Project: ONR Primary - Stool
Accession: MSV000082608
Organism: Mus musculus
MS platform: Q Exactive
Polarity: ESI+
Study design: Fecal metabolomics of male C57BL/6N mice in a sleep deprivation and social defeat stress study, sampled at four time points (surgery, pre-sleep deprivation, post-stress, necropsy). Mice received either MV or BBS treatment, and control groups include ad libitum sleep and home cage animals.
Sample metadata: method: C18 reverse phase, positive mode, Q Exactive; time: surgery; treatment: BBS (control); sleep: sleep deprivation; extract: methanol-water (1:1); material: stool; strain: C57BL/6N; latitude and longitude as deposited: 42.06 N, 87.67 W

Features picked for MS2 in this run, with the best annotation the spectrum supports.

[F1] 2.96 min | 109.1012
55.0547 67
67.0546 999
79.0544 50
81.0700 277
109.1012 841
Composition C8H13+; not identified further. (p = 1.00).
Annotated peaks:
- m/z 109.1012 C8H13+ precursor
- m/z 81.0700 C6H9+ (loss of C2H4)
- m/z 79.0544 C6H7+ (loss of C2H6)
- m/z 67.0546 C5H7+ (loss of C3H6)
- m/z 55.0547 C4H7+ (loss of C4H6)

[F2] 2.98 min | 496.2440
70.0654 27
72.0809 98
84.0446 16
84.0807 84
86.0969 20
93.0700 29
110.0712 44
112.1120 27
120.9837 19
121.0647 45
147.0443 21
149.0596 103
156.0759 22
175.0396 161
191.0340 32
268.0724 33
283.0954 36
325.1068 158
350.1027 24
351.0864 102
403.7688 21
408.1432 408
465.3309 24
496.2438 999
Ion C27H34N3O6+, likely [M+H]+ of C27H33N3O6; structure open. (p = 0.95).
Structure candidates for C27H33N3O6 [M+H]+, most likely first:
- COc1ccc2cc1Oc1cc(cc(OC)c1O)C=CC(=O)NCCCCNCCCNC(=O)C=C2: 7%
- COc1cc2ccc1Oc1cc(cc(OC)c1O)C=CC(=O)NCCCCNCCCNC(=O)C=C2 (in silico): 5%
- COc1c2ccc(c1OC)Oc1cc(ccc1O)C=CC(=O)NCCCNCCCCNC(=O)C=C2: 4%
- not listed: 84%
Annotated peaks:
- m/z 496.2438 C27H34N3O6+ precursor
- m/z 408.1432 C23H22NO6+ (loss of C4H12N2)
- m/z 351.0864 C20H15O6+
- m/z 350.1027 C20H16NO5+
- m/z 325.1068 C19H17O5+
- m/z 283.0954 C17H15O4+
- m/z 268.0724 C14H10N3O3+
- m/z 191.0340 C10H7O4+
- m/z 175.0396 C10H7O3+
- m/z 156.0759 C6H10N3O2+
- m/z 149.0596 C9H9O2+
- m/z 147.0443 C9H7O2+
- m/z 121.0647 C8H9O+
- m/z 112.1120 C7H14N+
- m/z 110.0712 C5H8N3+
- m/z 93.0700 C7H9+
- m/z 86.0969 C5H12N+
- m/z 84.0807 C5H10N+
- m/z 84.0446 C4H6NO+
- m/z 72.0809 C4H10N+
- m/z 70.0654 C4H8N+

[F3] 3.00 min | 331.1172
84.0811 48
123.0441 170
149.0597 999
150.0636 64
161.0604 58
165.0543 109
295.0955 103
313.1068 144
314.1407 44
Ion C18H19O6+, likely [M+H]+ of C18H18O6; structure open. Class: Furanoid lignans. (p = 0.98).
Structure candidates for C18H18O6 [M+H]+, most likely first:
- 3,4-bis[(3,4-dihydroxyphenyl)methyl]oxolan-2-one, O=C1OCC(Cc2ccc(O)c(O)c2)C1Cc1ccc(O)c(O)c1: 13%
- O=C1OCC(Cc2cc(O)cc(O)c2)C1Cc1cc(O)cc(O)c1 (in silico): 6%
- not listed: 81%
Annotated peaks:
- m/z 313.1068 C18H17O5+ (loss of H2O)
- m/z 295.0955 C18H15O4+ (loss of 2 H2O)
- m/z 165.0543 C9H9O3+
- m/z 161.0604 C10H9O2+
- m/z 149.0597 C9H9O2+
- m/z 123.0441 C7H7O2+

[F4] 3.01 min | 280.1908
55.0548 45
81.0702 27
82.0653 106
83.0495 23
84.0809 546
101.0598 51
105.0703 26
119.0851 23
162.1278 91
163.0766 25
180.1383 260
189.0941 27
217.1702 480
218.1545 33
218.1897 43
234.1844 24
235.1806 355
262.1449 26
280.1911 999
Composition C16H26NO3+; not identified further. This ion alone may not settle the call. (p = 0.93).
Annotated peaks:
- m/z 280.1911 C16H26NO3+ precursor
- m/z 234.1844 C15H24NO+ (loss of CH2O2)
- m/z 218.1897 C15H24N+ (loss of CH2O3)
- m/z 218.1545 C14H20NO+ (loss of C2H6O2)
- m/z 180.1383 C11H18NO+
- m/z 162.1278 C11H16N+
- m/z 119.0851 C9H11+
- m/z 105.0703 C8H9+
- m/z 101.0598 C5H9O2+
- m/z 84.0809 C5H10N+
- m/z 83.0495 C5H7O+
- m/z 82.0653 C5H8N+
- m/z 81.0702 C6H9+
- m/z 55.0548 C4H7+

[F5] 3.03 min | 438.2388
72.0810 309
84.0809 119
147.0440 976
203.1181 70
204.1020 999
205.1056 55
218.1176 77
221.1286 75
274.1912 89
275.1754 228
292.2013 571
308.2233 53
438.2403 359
C25H31N3O4, [M+H]+: Dicoumaroyl Spermidine or an isomer (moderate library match). O=C(C=Cc1ccc(O)cc1)NCCCCNCCCNC(=O)C=Cc1ccc(O)cc1.
Annotated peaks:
- m/z 438.2403 C25H32N3O4+ precursor
- m/z 292.2013 C16H26N3O2+
- m/z 275.1754 C16H23N2O2+
- m/z 274.1912 C16H24N3O+
- m/z 221.1286 C12H17N2O2+
- m/z 204.1020 C12H14NO2+
- m/z 203.1181 C12H15N2O+
- m/z 147.0440 C9H7O2+
- m/z 72.0810 C4H10N+

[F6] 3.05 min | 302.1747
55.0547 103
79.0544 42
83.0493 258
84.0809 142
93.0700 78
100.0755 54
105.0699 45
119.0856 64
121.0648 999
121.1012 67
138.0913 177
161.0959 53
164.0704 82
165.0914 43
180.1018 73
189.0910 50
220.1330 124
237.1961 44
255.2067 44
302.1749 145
Composition C18H24NO3+; not identified further. Class: Phenols. (p = 0.99).
Annotated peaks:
- m/z 302.1749 C18H24NO3+ precursor
- m/z 220.1330 C13H18NO2+ (loss of C5H6O)
- m/z 189.0910 C12H13O2+
- m/z 180.1018 C10H14NO2+
- m/z 165.0914 C10H13O2+
- m/z 164.0704 C9H10NO2+
- m/z 161.0959 C11H13O+
- m/z 138.0913 C8H12NO+
- m/z 121.1012 C9H13+
- m/z 121.0648 C8H9O+
- m/z 119.0856 C9H11+
- m/z 105.0699 C8H9+
- m/z 100.0755 C5H10NO+
- m/z 93.0700 C7H9+
- m/z 84.0809 C5H10N+
- m/z 83.0493 C5H7O+
- m/z 79.0544 C6H7+
- m/z 55.0547 C4H7+

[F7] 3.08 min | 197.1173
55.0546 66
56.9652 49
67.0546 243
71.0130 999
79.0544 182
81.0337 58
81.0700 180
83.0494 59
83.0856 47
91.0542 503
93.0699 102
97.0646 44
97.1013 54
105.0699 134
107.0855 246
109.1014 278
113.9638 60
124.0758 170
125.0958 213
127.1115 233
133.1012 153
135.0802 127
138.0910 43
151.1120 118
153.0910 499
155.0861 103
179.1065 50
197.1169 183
Composition C11H17O3+; not identified further. (p = 0.99).
Annotated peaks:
- m/z 197.1169 C11H17O3+ precursor
- m/z 179.1065 C11H15O2+ (loss of H2O)
- m/z 153.0910 C9H13O2+ (loss of C2H4O)
- m/z 151.1120 C10H15O+ (loss of CH2O2)
- m/z 135.0802 C9H11O+ (loss of C2H6O2)
- m/z 133.1012 C10H13+ (loss of CH2O2 + H2O)
- m/z 127.1115 C8H15O+ (loss of C3H2O2)
- m/z 125.0958 C8H13O+ (loss of C3H4O2)
- m/z 109.1014 C8H13+ (loss of C3H4O3)
- m/z 107.0855 C8H11+ (loss of C3H6O3)
- m/z 105.0699 C8H9+ (loss of C3H8O3)
- m/z 97.1013 C7H13+
- m/z 97.0646 C6H9O+
- m/z 93.0699 C7H9+
- m/z 91.0542 C7H7+
- m/z 83.0856 C6H11+
- m/z 83.0494 C5H7O+
- m/z 81.0700 C6H9+
- m/z 81.0337 C5H5O+
- m/z 79.0544 C6H7+
- m/z 71.0130 C3H3O2+
- m/z 67.0546 C5H7+
- m/z 55.0546 C4H7+

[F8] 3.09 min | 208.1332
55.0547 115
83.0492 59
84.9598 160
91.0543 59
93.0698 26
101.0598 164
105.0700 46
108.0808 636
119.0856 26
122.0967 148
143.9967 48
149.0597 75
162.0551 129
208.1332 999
Composition C12H18NO2+; not identified further. (p = 0.91).
Annotated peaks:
- m/z 208.1332 C12H18NO2+ precursor
- m/z 149.0597 C9H9O2+ (loss of C3H9N)
- m/z 122.0967 C8H12N+ (loss of C4H6O2)
- m/z 119.0856 C9H11+ (loss of C3H7NO2)
- m/z 108.0808 C7H10N+
- m/z 105.0700 C8H9+
- m/z 101.0598 C5H9O2+
- m/z 93.0698 C7H9+
- m/z 91.0543 C7H7+
- m/z 83.0492 C5H7O+
- m/z 55.0547 C4H7+

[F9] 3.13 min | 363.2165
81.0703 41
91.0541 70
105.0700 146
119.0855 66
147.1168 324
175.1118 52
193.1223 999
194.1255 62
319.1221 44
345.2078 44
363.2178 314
Ion C21H31O5+, likely [M+H]+ of C21H30O5; structure open. (p = 0.72).
Annotated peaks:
- m/z 363.2178 C21H31O5+ precursor
- m/z 193.1223 C12H17O2+
- m/z 175.1118 C12H15O+
- m/z 147.1168 C11H15+
- m/z 119.0855 C9H11+
- m/z 105.0700 C8H9+
- m/z 91.0541 C7H7+
- m/z 81.0703 C6H9+

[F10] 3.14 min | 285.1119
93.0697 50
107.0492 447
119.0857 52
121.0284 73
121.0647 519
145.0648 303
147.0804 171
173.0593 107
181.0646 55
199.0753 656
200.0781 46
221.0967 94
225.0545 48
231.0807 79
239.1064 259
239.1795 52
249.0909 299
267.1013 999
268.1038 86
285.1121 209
Composition C17H17O4+; not identified further. (p = 1.00).
Annotated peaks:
- m/z 285.1121 C17H17O4+ precursor
- m/z 267.1013 C17H15O3+ (loss of H2O)
- m/z 249.0909 C17H13O2+ (loss of 2 H2O)
- m/z 239.1064 C16H15O2+ (loss of CH2O2)
- m/z 231.0807 C17H11O+ (loss of 3 H2O)
- m/z 225.0545 C14H9O3+ (loss of C3H8O)
- m/z 221.0967 C16H13O+ (loss of CH2O2 + H2O)
- m/z 199.0753 C13H11O2+ (loss of C4H6O2)
- m/z 181.0646 C13H9O+
- m/z 173.0593 C11H9O2+
- m/z 147.0804 C10H11O+
- m/z 145.0648 C10H9O+
- m/z 121.0647 C8H9O+
- m/z 121.0284 C7H5O2+
- m/z 119.0857 C9H11+
- m/z 107.0492 C7H7O+
- m/z 93.0697 C7H9+

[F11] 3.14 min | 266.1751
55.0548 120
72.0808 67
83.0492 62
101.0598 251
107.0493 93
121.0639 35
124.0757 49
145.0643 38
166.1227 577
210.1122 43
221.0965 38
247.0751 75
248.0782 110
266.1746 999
Composition C15H24NO3+; not identified further. (p = 1.00).
Annotated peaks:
- m/z 266.1746 C15H24NO3+ precursor
- m/z 210.1122 C11H16NO3+ (loss of C4H8)
- m/z 166.1227 C10H16NO+
- m/z 145.0643 C10H9O+
- m/z 124.0757 C7H10NO+
- m/z 121.0639 C8H9O+
- m/z 107.0493 C7H7O+
- m/z 101.0598 C5H9O2+
- m/z 83.0492 C5H7O+
- m/z 72.0808 C4H10N+
- m/z 55.0548 C4H7+

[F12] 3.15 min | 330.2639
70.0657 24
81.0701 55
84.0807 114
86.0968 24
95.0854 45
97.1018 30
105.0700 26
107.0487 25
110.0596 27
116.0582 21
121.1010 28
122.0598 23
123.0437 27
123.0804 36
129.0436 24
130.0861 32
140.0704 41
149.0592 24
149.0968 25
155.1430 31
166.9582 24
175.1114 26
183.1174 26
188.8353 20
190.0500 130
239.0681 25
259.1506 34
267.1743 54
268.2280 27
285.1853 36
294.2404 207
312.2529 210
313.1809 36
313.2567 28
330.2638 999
Composition C18H36NO4+; not identified further. (p = 0.92).
Annotated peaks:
- m/z 330.2638 C18H36NO4+ precursor
- m/z 312.2529 C18H34NO3+ (loss of H2O)
- m/z 268.2280 C16H30NO2+ (loss of C2H6O2)
- m/z 175.1114 C12H15O+
- m/z 155.1430 C10H19O+
- m/z 149.0968 C10H13O+
- m/z 149.0592 C9H9O2+
- m/z 140.0704 C7H10NO2+
- m/z 130.0861 C6H12NO2+
- m/z 123.0804 C8H11O+
- m/z 123.0437 C7H7O2+
- m/z 122.0598 C7H8NO+
- m/z 121.1010 C9H13+
- m/z 110.0596 C6H8NO+
- m/z 107.0487 C7H7O+
- m/z 105.0700 C8H9+
- m/z 97.1018 C7H13+
- m/z 95.0854 C7H11+
- m/z 86.0968 C5H12N+
- m/z 84.0807 C5H10N+
- m/z 81.0701 C6H9+
- m/z 70.0657 C4H8N+

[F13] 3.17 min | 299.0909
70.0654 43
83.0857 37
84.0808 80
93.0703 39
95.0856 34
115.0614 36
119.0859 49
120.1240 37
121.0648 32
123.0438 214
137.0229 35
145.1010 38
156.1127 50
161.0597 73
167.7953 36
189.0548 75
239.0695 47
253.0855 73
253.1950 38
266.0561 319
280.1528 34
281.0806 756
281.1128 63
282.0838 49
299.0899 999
Level 4: C17H14O5 | [M+H]+.
Annotated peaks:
- m/z 299.0899 C17H15O5+ precursor
- m/z 281.0806 C17H13O4+ (loss of H2O)
- m/z 266.0561 C16H10O4+•
- m/z 253.0855 C16H13O3+ (loss of CH2O2)
- m/z 239.0695 C15H11O3+ (loss of C2H4O2)
- m/z 189.0548 C11H9O3+
- m/z 161.0597 C10H9O2+
- m/z 137.0229 C7H5O3+
- m/z 123.0438 C7H7O2+
- m/z 121.0648 C8H9O+
- m/z 119.0859 C9H11+
- m/z 93.0703 C7H9+

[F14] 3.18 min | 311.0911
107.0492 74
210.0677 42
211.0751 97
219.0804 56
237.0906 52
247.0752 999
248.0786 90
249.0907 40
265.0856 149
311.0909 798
Composition C18H15O5+; not identified further. (p = 1.00).
Annotated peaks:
- m/z 311.0909 C18H15O5+ precursor
- m/z 265.0856 C17H13O3+ (loss of CH2O2)
- m/z 249.0907 C17H13O2+ (loss of CH2O3)
- m/z 247.0752 C17H11O2+ (loss of CH2O2 + H2O)
- m/z 237.0906 C16H13O2+ (loss of C2H2O3)
- m/z 219.0804 C16H11O+ (loss of C2H4O4)
- m/z 211.0751 C14H11O2+
- m/z 107.0492 C7H7O+

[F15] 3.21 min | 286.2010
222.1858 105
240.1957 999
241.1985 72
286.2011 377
Composition C15H28NO4+; not identified further. Class: Carboxylic acids and derivatives. (p = 0.98).
Annotated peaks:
- m/z 286.2011 C15H28NO4+ precursor
- m/z 240.1957 C14H26NO2+ (loss of CH2O2)
- m/z 222.1858 C14H24NO+ (loss of CH2O2 + H2O)

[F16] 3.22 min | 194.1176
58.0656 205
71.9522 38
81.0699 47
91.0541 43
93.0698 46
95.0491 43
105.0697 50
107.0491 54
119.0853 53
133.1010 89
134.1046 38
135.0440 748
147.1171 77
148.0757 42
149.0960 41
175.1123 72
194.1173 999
Composition C11H16NO2+; not identified further. (p = 1.00).
Structure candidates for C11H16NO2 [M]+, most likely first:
- (4-carboxyphenyl)methyl-trimethylazanium, C[N+](C)(C)Cc1ccc(C(=O)O)cc1: 30%
- not listed: 70%
Annotated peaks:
- m/z 194.1173 C11H16NO2+ precursor
- m/z 149.0960 C10H13O+ (loss of CH3NO)
- m/z 148.0757 C9H10NO+ (loss of C2H6O)
- m/z 135.0440 C8H7O2+ (loss of C3H9N)
- m/z 133.1010 C10H13+ (loss of CH3NO2)
- m/z 119.0853 C9H11+ (loss of C2H5NO2)
- m/z 107.0491 C7H7O+ (loss of C4H9NO)
- m/z 105.0697 C8H9+ (loss of C3H7NO2)
- m/z 95.0491 C6H7O+ (loss of C5H9NO)
- m/z 93.0698 C7H9+
- m/z 91.0541 C7H7+
- m/z 81.0699 C6H9+
- m/z 58.0656 C3H8N+

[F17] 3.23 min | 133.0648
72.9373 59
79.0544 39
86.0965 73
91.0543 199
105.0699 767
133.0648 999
Composition C9H9O+; not identified further. (p = 1.00).
Annotated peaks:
- m/z 133.0648 C9H9O+ precursor
- m/z 105.0699 C8H9+ (loss of CO)
- m/z 91.0543 C7H7+ (loss of C2H2O)
- m/z 79.0544 C6H7+ (loss of C3H2O)

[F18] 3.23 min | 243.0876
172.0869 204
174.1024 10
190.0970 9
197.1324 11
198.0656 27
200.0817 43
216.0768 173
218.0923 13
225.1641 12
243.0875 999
C12H10N4O2, seen as [M+H]+. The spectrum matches lumichrome, Cc1cc2nc3[nH]c(=O)[nH]c(=O)c3nc2cc1C (MSI level 2).
Annotated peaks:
- m/z 243.0875 C12H11N4O2+ precursor
- m/z 216.0768 C11H10N3O2+ (loss of HCN)
- m/z 200.0817 C11H10N3O+ (loss of HNCO)
- m/z 198.0656 C11H8N3O+ (loss of CH3NO)
- m/z 172.0869 C10H10N3+ (loss of C2HNO2)
